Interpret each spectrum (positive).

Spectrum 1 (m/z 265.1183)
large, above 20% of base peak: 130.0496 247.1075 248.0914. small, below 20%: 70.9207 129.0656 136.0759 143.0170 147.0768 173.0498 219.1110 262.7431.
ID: [M+H]+ of C13H16N2O4. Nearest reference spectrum Phenylacetylglutamine, c1ccc(CC(=O)NC(CCC(N)=O)C(=O)O)cc1; the fit is partial, so an isomer is as likely. Class: Organic acids and derivatives > Carboxylic acids and derivatives. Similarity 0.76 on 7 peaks. Retention 288 s.
Annotated peaks: 248.0914 = C13H14NO4+ loss of NH3 | 247.1075 = C13H15N2O3+ loss of H2O | 147.0768 = C5H11N2O3+ | 136.0759 = C8H10NO+ | 130.0496 = C5H8NO3+ | 129.0656 = C5H9N2O2+

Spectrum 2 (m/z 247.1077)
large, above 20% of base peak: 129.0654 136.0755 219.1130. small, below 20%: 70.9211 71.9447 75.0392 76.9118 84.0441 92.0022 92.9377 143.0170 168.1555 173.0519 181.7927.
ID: Composition C13H15N2O3+; not identified further. Retention 289 s.
Annotated peaks: 219.1130 = C12H15N2O2+ loss of CO | 136.0755 = C8H10NO+ | 129.0654 = C5H9N2O2+ | 84.0441 = C4H6NO+
Structure candidates for C13H16N2O4 [M+H-H2O]+, most likely first: CC(O)C1NC(=O)C(Cc2ccc(O)cc2)NC1=O: 11% | something else: 89%

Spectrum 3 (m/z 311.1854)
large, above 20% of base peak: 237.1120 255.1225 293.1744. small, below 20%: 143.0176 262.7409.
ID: Ion C17H27O5+, likely [M+H]+ of C17H26O5; structure open. Retention 580 s.
Annotated peaks: 293.1744 = C17H25O4+ loss of H2O | 255.1225 = C13H19O5+ loss of C4H8 | 237.1120 = C13H17O4+ loss of C4H10O

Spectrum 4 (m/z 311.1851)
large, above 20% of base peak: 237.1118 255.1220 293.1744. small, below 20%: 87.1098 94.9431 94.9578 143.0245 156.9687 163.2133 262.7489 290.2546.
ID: Ion C17H27O5+, likely [M+H]+ of C17H26O5; structure open. Retention 582 s.
Annotated peaks: 293.1744 = C17H25O4+ loss of H2O | 255.1220 = C13H19O5+ loss of C4H8 | 237.1118 = C13H17O4+ loss of C4H10O

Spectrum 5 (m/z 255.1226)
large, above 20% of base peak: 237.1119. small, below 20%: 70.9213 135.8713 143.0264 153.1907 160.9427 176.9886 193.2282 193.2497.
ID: Composition C13H19O5+; not identified further. This ion alone may not settle the call. Retention 583 s.
Annotated peaks: 237.1119 = C13H17O4+ loss of H2O

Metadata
Instrument: LTQ Orbitrap
Study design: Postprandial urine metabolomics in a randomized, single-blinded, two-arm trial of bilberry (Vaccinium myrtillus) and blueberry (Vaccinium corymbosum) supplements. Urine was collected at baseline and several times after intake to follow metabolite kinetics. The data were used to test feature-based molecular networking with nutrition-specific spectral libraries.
Method: positive ionization, DDA, LTQ Orbitrap
Run type: blank
Project: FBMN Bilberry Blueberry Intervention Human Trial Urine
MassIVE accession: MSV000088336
